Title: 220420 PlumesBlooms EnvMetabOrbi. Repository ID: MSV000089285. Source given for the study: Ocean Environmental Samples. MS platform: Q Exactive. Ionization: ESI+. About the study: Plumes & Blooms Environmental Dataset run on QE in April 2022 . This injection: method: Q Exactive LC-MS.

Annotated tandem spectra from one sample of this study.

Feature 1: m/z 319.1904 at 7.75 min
top (> 60 %): [319.1904 [C19H27O4+ precursor], 301.1800 [C19H25O3+], 301.1436, 283.1692 [C19H23O2+], 273.1485 [C17H21O3+], 223.1485 [C17H19+]]
high (25–60 %): [273.1844 [C18H25O2+], 255.1390 [C17H19O2+], 171.1168 [C13H15+], 107.0856 [C8H11+]]
Result: The ion is C19H27O4+. Confidence 0.99.

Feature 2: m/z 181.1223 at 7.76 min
top (> 60 %): [181.1224 [C11H17O2+ precursor]]
mid (5–25 %): [163.1118 [C11H15O+], 135.1169 [C10H15+], 121.1012 [C9H13+], 107.0856 [C8H11+]]
low (≤ 5 %): [145.1012 [C11H13+], 139.0755 [C8H11O2+], 123.0804 [C8H11O+], 95.0856 [C7H11+], 93.0699 [C7H9+]]
Result: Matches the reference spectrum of Dihydroactinidiolide. Formula C11H16O2, ion [M+H]+, structure CC1(C)CCCC2(C)OC(=O)C=C12. Isomers are not excluded. Belongs to Organoheterocyclic compounds > Benzofurans.

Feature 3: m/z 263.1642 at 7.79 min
top (> 60 %): [263.1643 [C16H23O3+ precursor]]
mid (5–25 %): [245.1537 [C16H21O2+], 207.1019 [C12H15O3+], 203.1432 [C14H19O+], 189.0910 [C12H13O2+], 161.0962 [C11H13O+], 147.0806 [C10H11O+], 133.1012 [C10H13+], 119.0856 [C9H11+], 99.0441 [C5H7O2+]]
Result: Level 3: related to the [M+H-H2O]+ ion of artemisinin, CC1CCC2C(C)C(=O)OC3OC4(C)CCC1C32OO4, with +CH2 -O (-1.9793 Da). (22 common, 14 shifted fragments) Ion formula C16H23O3+. The formula is firmer than the structure.

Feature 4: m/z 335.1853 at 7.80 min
top (> 60 %): [335.1844 [C19H27O5+ precursor], 317.1750 [C19H25O4+]]
high (25–60 %): [317.1383, 299.1645 [C19H23O3+], 289.1799 [C18H25O3+], 271.1695 [C18H23O2+], 121.1013 [C9H13+], 119.0857 [C9H11+], 107.0856 [C8H11+]]
mid (5–25 %): [95.0856 [C7H11+]]
Result: The ion is C19H27O5+. Confidence 1.00.

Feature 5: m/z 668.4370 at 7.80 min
top (> 60 %): [668.4373 [C36H62NO10+ precursor]]
mid (5–25 %): [650.4256 [C36H60NO9+], 298.2023 [C16H28NO4+], 280.1915 [C16H26NO3+], 155.1070 [C9H15O2+], 121.1014 [C9H13+], 119.0854 [C9H11+], 107.0857 [C8H11+], 93.0700 [C7H9+], 88.0394 [C3H6NO2+]]
Result: The ion is C36H62NO10+. Confidence 0.99.

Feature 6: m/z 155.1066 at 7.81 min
top (> 60 %): [113.0962 [C7H13O+]]
high (25–60 %): [97.0649 [C6H9O+]]
mid (5–25 %): [155.1067 [C9H15O2+ precursor], 95.0856 [C7H11+]]
low (≤ 5 %): [137.0962, 109.1015]
Result: The ion is C9H15O2+. Confidence 1.00.

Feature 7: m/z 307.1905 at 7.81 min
top (> 60 %): [307.1906 [C18H27O4+ precursor], 289.1796 [C18H25O3+]]
mid (5–25 %): [271.1694 [C18H23O2+], 249.1487 [C15H21O3+], 247.1696 [C16H23O2+], 231.1385 [C15H19O2+], 189.1276 [C13H17O+], 109.1013 [C8H13+], 109.0648 [C7H9O+], 95.0856 [C7H11+]]
Result: The ion is C18H27O4+. Confidence 1.00.

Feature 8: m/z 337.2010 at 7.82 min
top (> 60 %): [337.2012 [C19H29O5+ precursor], 235.1331 [C14H19O3+]]
high (25–60 %): [151.0756 [C9H11O2+]]
mid (5–25 %): [319.1903 [C19H27O4+], 305.1751 [C18H25O4+], 217.1229 [C14H17O2+], 207.1380 [C13H19O2+], 189.1275 [C13H17O+], 175.1119 [C12H15O+], 97.0285 [C5H5O2+]]
Result: The ion is C19H29O5+. Confidence 1.00.

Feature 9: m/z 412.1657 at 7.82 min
top (> 60 %): [412.1658 [C25H22N3O3+ precursor], 278.1290 [C17H16N3O+]]
high (25–60 %): [107.0492 [C7H7O+ hydroxybenzyl]]
mid (5–25 %): [288.1132 [C18H14N3O+], 261.1023 [C17H13N2O+ (piece *c1ncc(-c2ccc(O)cc2)nc1Cc1ccccc1)], 200.0819 [C11H10N3O+]]
low (≤ 5 %): [394.1555 [C25H20N3O2+], 377.1961, 91.0543 [C7H7+ benzyl/tropylium]]
Result: [M+H]+, C25H21N3O3, OC(Cc1ccc(O)cc1)=Nc1ncc(-c2ccc(O)cc2)nc1Cc1ccccc1, Coelenteramide [level 2] Stereochemistry is not determined. Belongs to Benzenoids > Benzene and substituted derivatives.

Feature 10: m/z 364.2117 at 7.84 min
top (> 60 %): [347.1855 [C20H27O5+], 329.1748 [C20H25O4+]]
high (25–60 %): [347.1479, 311.1642 [C20H23O3+], 301.1801 [C19H25O3+], 283.1696 [C19H23O2+]]
mid (5–25 %): [364.2132 [C20H30NO5+ precursor], 346.2390, 329.1386, 269.1537 [C18H21O2+]]
Result: The ion is C20H30NO5+. Confidence 1.00.

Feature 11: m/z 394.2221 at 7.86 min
top (> 60 %): [377.1964 [C21H29O6+], 359.1853 [C21H27O5+]]
high (25–60 %): [377.1577, 341.1749 [C21H25O4+], 331.1906 [C20H27O4+], 313.1797 [C20H25O3+]]
mid (5–25 %): [341.2123, 285.1850 [C19H25O2+], 271.1698 [C18H23O2+], 107.0858 [C8H11+]]
Result: Ion C21H32NO6+, likely [M+NH4]+ of C21H28O6; structure open. Confidence 0.93.

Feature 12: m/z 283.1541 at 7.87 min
top (> 60 %): [223.1331 [C13H19O3+], 125.0962 [C8H13O+]]
high (25–60 %): [205.1225 [C13H17O2+], 181.1224 [C11H17O2+], 149.0599 [C9H9O2+], 141.0547 [C7H9O3+], 107.0856 [C8H11+]]
mid (5–25 %): [139.0755 [C8H11O2+], 85.0285 [C4H5O2+], 83.0857 [C6H11+]]
Result: The ion is C15H23O5+. Confidence 1.00.

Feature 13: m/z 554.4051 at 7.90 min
top (> 60 %): [554.4057 [C31H56NO7+ precursor]]
mid (5–25 %): [536.3947 [C31H54NO6+], 518.3847 [C31H52NO5+], 462.3587 [C28H48NO4+], 444.3475 [C28H46NO3+], 312.2169 [C17H30NO4+], 238.1806 [C14H24NO2+], 156.1022 [C8H14NO2+], 149.0963 [C10H13O+], 95.0856 [C7H11+]]
Result: Ion C31H56NO7+, likely [M+H]+ of C31H55NO7; structure open. Confidence 0.87.

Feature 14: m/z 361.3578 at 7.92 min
top (> 60 %): [361.3580 [C24H45N2+ precursor], 81.0701 [C6H9+]]
mid (5–25 %): [290.2847 [C20H36N+], 157.1701 [C9H21N2+], 140.1435 [C9H18N+], 137.1326 [C10H17+], 121.1013 [C9H13+], 107.0857 [C8H11+], 95.0856 [C7H11+], 84.0809 [C5H10N+]]
Result: Ion C24H45N2+, likely [M+H]+ of C24H44N2; structure open. Confidence 0.96.
Possible structures for C24H44N2 [M+H]+ (probability): CC(C)=CCCC(C)=CCCC(C)=CCN(CC=C(C)C)CCCCN (in silico) (21%); other (79%)

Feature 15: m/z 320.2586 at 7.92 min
top (> 60 %): [320.2591 [C20H34NO2+ precursor]]
high (25–60 %): [156.1385 [C9H18NO+]]
mid (5–25 %): [114.0914 [C6H12NO+], 98.0965 [C6H12N+]]
low (≤ 5 %): [303.1597, 285.1487, 257.1540, 138.1278 [C9H16N+], 115.0993, 91.0543 [C7H7+]]
Result: Ion C20H34NO2+, likely [M+H]+ of C20H33NO2; structure open. Confidence 0.84.

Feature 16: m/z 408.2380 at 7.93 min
top (> 60 %): [373.2013 [C22H29O5+], 257.1176]
high (25–60 %): [391.2126 [C22H31O6+], 391.1737, 373.1627, 355.1905 [C22H27O4+], 345.2069 [C21H29O4+], 345.1693 [C20H25O5+], 327.1954 [C21H27O3+], 107.0856 [C8H11+]]
Result: Ion C22H34NO6+, likely [M+NH4]+ of C22H30O6; structure open. Confidence 0.91.

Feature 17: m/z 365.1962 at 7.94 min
top (> 60 %): [365.1953 [C20H29O6+ precursor], 347.1859 [C20H27O5+]]
high (25–60 %): [348.1881, 347.2541, 330.1773, 329.1744 [C20H25O4+], 319.1905 [C19H27O4+], 301.1803 [C19H25O3+], 145.1010 [C11H13+], 133.1013 [C10H13+]]
Result: Ion C20H29O6+, likely [M+H]+ of C20H28O6; structure open. Confidence 0.94.

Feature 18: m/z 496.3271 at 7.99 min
top (> 60 %): [119.0856 [C9H11+]]
high (25–60 %): [165.1274 [C11H17O+], 161.0962 [C11H13O+], 149.0962 [C10H13O+], 121.0650 [C8H9O+], 107.0857 [C8H11+], 95.0492 [C6H7O+], 93.0700 [C7H9+]]
mid (5–25 %): [121.1010 [C9H13+], 109.0649 [C7H9O+]]
Result: Ion C27H46NO7+, likely [M+NH4]+ of C27H42O7; structure open. Confidence 0.83.
Possible structures for C27H42O7 [M+NH4]+ (probability): 20,21-didehydroacutiphycin, CC=CCCC1CC=C(C)C(O)C(C)(C)C(=O)C(C)C=C(C)C2CC(O)CC(O)(CC(=O)O1)O2 (7%); CC1(C)OC2(CCC(C)(C3CCC(C4(C)CCC(C5(C)CCC(=O)O5)O4)O3)O2)C2(C)CCC1O2 (5%); CC=CCCC1CC=CC(O)C(C)(C)C(=O)C(C)C=C(C)C2(C)CC(O)CC(O)(CC(=O)O1)O2 (5%); other (83%)

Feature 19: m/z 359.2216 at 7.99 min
top (> 60 %): [243.1381 [C16H19O2+]]
mid (5–25 %): [299.2006 [C20H27O2+], 97.0649 [C6H9O+]]
low (≤ 5 %): [359.2213 [C22H31O4+ precursor], 225.1281, 159.0805, 147.0805 [C10H11O+], 145.1016, 121.1011, 119.0855]
Result: The ion is C22H31O4+. Confidence 0.99.

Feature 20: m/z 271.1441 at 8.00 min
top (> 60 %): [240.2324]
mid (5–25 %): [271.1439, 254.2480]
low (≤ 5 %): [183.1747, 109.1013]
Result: No confident match or formula.

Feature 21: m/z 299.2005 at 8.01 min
top (> 60 %): [243.1381 [C16H19O2+]]
mid (5–25 %): [299.2003 [C20H27O2+ precursor], 147.0806 [C10H11O+], 119.0857 [C9H11+], 97.0648 [C6H9O+]]
low (≤ 5 %): [173.0964, 159.0807 [C11H11O+], 157.1013 [C12H13+], 95.0855 [C7H11+], 93.0699]
Result: Best ion formula, uncertain: C20H27O2+. Confidence 0.78.

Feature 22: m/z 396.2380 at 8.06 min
top (> 60 %): [165.0912 [C10H13O2+], 83.0493 [C5H7O+]]
high (25–60 %): [379.1710, 361.2017 [C21H29O5+], 361.1637, 163.1119 [C11H15O+], 121.1012 [C9H13+], 107.0856 [C8H11+], 95.0856 [C7H11+], 95.0492 [C6H7O+]]
Result: The ion is C21H34NO6+. Confidence 1.00.

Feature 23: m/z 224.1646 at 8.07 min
top (> 60 %): [224.1647 [C13H22NO2+ precursor], 206.1541 [C13H20NO+]]
mid (5–25 %): [164.1071 [C10H14NO+], 138.0914 [C8H12NO+]]
low (≤ 5 %): [178.1226 [C11H16NO+], 163.0993, 152.1071 [C9H14NO+], 150.0915, 136.0757, 110.0601 [C6H8NO+]]
Result: The ion is C13H22NO2+. Confidence 1.00.

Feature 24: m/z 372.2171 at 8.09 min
top (> 60 %): [372.2177 [C22H30NO4+ precursor]]
mid (5–25 %): [354.2070 [C22H28NO3+], 336.1961 [C22H26NO2+], 217.1226 [C14H17O2+]]
low (≤ 5 %): [326.2118 [C21H28NO2+], 323.1493, 308.2009 [C21H26NO+], 295.1540, 270.1128 [C16H16NO3+], 252.1015]
Result: The ion is C22H30NO4+. Confidence 1.00.

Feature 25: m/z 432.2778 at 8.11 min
top (> 60 %): [126.0221 [C2H8NO3S+]]
high (25–60 %): [208.0641 [C7H14NO4S+], 95.0856 [C7H11+]]
mid (5–25 %): [414.2698, 135.1169 [C10H15+], 123.1169 [C9H15+], 121.1013 [C9H13+], 109.1013 [C8H13+], 83.0494, 81.0701 [C6H9+]]
Result: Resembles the [M+H]+ spectrum of FA 20:3 amide of taurine (m/z 414.2673); the precursor differs by +H2O. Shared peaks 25, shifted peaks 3. That gives C22H42NO5S+. The scaffold is a hypothesis.

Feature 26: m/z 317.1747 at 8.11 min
top (> 60 %): [317.1745 [C19H25O4+ precursor]]
high (25–60 %): [299.1641 [C19H23O3+], 271.1693 [C18H23O2+], 256.2633, 161.0963 [C11H13O+]]
mid (5–25 %): [299.1996, 257.1540 [C17H21O2+], 145.1011 [C11H13+], 119.0858 [C9H11+], 107.0856 [C8H11+]]
Result: The ion is C19H25O4+. Confidence 1.00.

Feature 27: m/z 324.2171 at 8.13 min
top (> 60 %): [155.1068 [C9H15O2+]]
high (25–60 %): [113.0962 [C7H13O+]]
mid (5–25 %): [307.1908 [C18H27O4+], 289.1800 [C18H25O3+], 97.0649 [C6H9O+], 95.0856 [C7H11+]]
low (≤ 5 %): [324.2188 [C18H30NO4+ precursor], 307.1543, 261.1851 [C17H25O2+], 247.1695 [C16H23O2+]]
Result: Ion C18H30NO4+, likely [M+NH4]+ of C18H26O4; structure open. Confidence 0.93.

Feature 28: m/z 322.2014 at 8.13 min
top (> 60 %): [187.1119 [C13H15O+]]
mid (5–25 %): [322.2030 [C18H28NO4+ precursor], 305.1740 [C18H25O4+], 287.1644 [C18H23O3+], 259.1698 [C17H23O2+], 189.1275 [C13H17O+], 171.1169 [C13H15+], 159.1170 [C12H15+], 158.1541 [C9H20NO+]]
low (≤ 5 %): [199.1694 [C12H23O2+]]
Result: The ion is C18H28NO4+. Confidence 1.00.

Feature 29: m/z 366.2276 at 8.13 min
top (> 60 %): [349.2014 [C20H29O5+], 331.1906 [C20H27O4+]]
high (25–60 %): [349.1646, 331.1539, 313.1802 [C20H25O3+], 303.1955 [C19H27O3+], 303.1590 [C18H23O4+], 289.1800 [C18H25O3+], 285.1849 [C19H25O2+], 231.1386 [C15H19O2+]]
Result: Ion C20H32NO5+, likely [M+NH4]+ of C20H28O5; structure open. Confidence 0.97.

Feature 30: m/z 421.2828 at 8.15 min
top (> 60 %): [262.2533 [C18H32N+]]
high (25–60 %): [94.0653 [C6H8N+]]
mid (5–25 %): [280.2638 [C18H34NO+], 245.2269 [C18H29+], 142.0265 [C2H9NO4P+], 119.0857 [C9H11+], 80.0497 [C5H6N+]]
low (≤ 5 %): [133.1014 [C10H13+], 93.0700 [C7H9+], 91.0543 [C7H7+]]
Result: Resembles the [M+H]+ spectrum of Sphingosyl PE (d18:1) (CCCCCCCCCCCCCC=CC(O)C(N)COP(=O)([O-])OCC[NH3+], m/z 423.2982); the precursor differs by -H2. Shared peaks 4, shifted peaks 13. Formula C20H41N2O5P, [M+H]+. The scaffold is a hypothesis.

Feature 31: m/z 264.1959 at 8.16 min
top (> 60 %): [264.1961 [C16H26NO2+ precursor], 147.1169 [C11H15+], 131.0856 [C10H11+]]
high (25–60 %): [246.1853 [C16H24NO+], 170.1178 [C9H16NO2+], 145.1013 [C11H13+], 107.0856 [C8H11+], 79.0545 [C6H7+]]
mid (5–25 %): [149.0962 [C10H13O+], 116.1072 [C6H14NO+]]
Result: The ion is C16H26NO2+. Confidence 1.00.

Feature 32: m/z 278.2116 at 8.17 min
top (> 60 %): [278.2118 [C17H28NO2+ precursor], 260.2009 [C17H26NO+], 218.1906 [C15H24N+]]
mid (5–25 %): [261.1493, 260.1305, 243.1384, 219.1743 [C15H23O+], 215.1435 [C15H19O+], 201.1631 [C15H21+], 172.1416]
Result: The ion is C17H28NO2+. Confidence 1.00.

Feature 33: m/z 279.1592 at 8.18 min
top (> 60 %): [279.1595 [C16H23O4+ precursor], 261.1488 [C16H21O3+], 149.0235 [C8H5O3+]]
high (25–60 %): [233.1541 [C15H21O2+], 219.1382 [C14H19O2+], 215.1437 [C15H19O+], 181.1225 [C11H17O2+], 173.1324 [C13H17+], 121.1013 [C9H13+], 99.0442 [C5H7O2+]]
Result: Ion C16H23O4+, likely [M+H]+ of C16H22O4; structure open. Confidence 0.83.

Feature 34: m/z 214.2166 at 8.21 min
top (> 60 %): [214.2167 [C13H28NO+ precursor]]
mid (5–25 %): [109.1013 [C8H13+], 97.1013 [C7H13+], 95.0856 [C7H11+], 83.0858 [C6H11+], 81.0701 [C6H9+]]
low (≤ 5 %): [196.2061 [C13H26N+], 137.1326 [C10H17+], 123.1169, 100.1120 [C6H14N+]]
Result: Ion C13H28NO+, likely [M+H]+ of C13H27NO; structure open. Confidence 0.98.
Possible structures for C13H27NO [M+H]+ (probability): 2-aminotridec-4-en-1-ol, CCCCCCCCC=CCC(N)CO (23%); 13-aminotridecan-2-one, CC(=O)CCCCCCCCCCCN (13%); 11-(oxiran-2-yl)undecan-1-amine, NCCCCCCCCCCCC1CO1 (8%); other (56%)

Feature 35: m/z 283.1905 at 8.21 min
top (> 60 %): [223.1695 [C14H23O2+], 147.1169 [C11H15+], 121.1013 [C9H13+]]
high (25–60 %): [205.1589 [C14H21O+]]
mid (5–25 %): [283.1916 [C16H27O4+ precursor], 187.1483 [C14H19+], 167.1069 [C10H15O2+], 145.1013 [C11H13+], 105.0700 [C8H9+], 85.0649]
Result: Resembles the [M+H]+ spectrum of 1-Naphthalenepentanoic acid, decahydro-5-(methoxycarbonyl)-beta,5,8a-trimethyl-2-methylene- (C=C1CCC2C(C)(C(=O)OC)CCCC2(C)C1CCC(C)CC(=O)O, m/z 351.2530); the precursor differs by -C5H8. 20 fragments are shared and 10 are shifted. Ion C16H27O4+, neutral C16H26O4. The scaffold is a hypothesis.

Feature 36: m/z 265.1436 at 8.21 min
top (> 60 %): [233.1175 [C14H17O3+]]
high (25–60 %): [265.1426 [C15H21O4+ precursor], 205.1223 [C13H17O2+], 191.1068 [C12H15O2+], 149.0961 [C10H13O+]]
mid (5–25 %): [247.1689, 219.1378 [C14H19O2+], 145.1015 [C11H13+], 111.0441 [C6H7O2+], 105.0699 [C8H9+]]
Result: The ion is C15H21O4+. Confidence 1.00.

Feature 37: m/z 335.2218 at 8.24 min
top (> 60 %): [155.1068 [C9H15O2+]]
high (25–60 %): [317.1751, 299.1647, 113.0961 [C7H13O+], 97.0649 [C6H9O+], 95.0858 [C7H11+]]
mid (5–25 %): [335.2204 [C20H31O4+ precursor], 317.2110 [C20H29O3+], 271.1696 [C18H23O2+], 109.1015 [C8H13+]]
Result: The ion is C20H31O4+. Confidence 0.99.

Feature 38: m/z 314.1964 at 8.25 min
top (> 60 %): [237.1488 [C14H21O3+]]
high (25–60 %): [173.1327 [C13H17+], 163.1120 [C11H15O+]]
mid (5–25 %): [223.1329 [C13H19O3+], 219.1382 [C14H19O2+], 201.1276 [C14H17O+], 145.1014 [C11H13+], 144.1022, 133.1012 [C10H13+], 121.1013 [C9H13+]]
Result: The ion is C16H28NO5+. Confidence 1.00.
